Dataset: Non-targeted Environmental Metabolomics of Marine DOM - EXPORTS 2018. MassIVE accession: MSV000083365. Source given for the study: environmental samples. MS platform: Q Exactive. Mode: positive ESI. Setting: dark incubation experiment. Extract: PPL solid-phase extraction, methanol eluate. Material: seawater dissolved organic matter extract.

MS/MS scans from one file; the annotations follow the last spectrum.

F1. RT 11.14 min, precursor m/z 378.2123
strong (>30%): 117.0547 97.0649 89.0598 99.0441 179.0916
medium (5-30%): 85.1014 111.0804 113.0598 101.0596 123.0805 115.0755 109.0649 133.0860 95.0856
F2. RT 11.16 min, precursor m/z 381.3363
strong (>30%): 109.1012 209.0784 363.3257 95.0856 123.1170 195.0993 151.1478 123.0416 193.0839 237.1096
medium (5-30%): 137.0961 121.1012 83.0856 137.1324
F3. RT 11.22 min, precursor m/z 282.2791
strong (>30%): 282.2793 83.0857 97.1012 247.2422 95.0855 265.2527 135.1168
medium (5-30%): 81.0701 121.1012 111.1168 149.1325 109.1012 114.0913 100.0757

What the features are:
F1 (378.2123): Likely formula C17H28O8 ([M+NH4]+, ion C17H32NO8+).
F2 (381.3363): Ion formula C24H45O3+; adduct and structure open.
F3 (282.2791): Ion formula C18H36NO+; adduct and structure open. Class: Fatty Acyls.
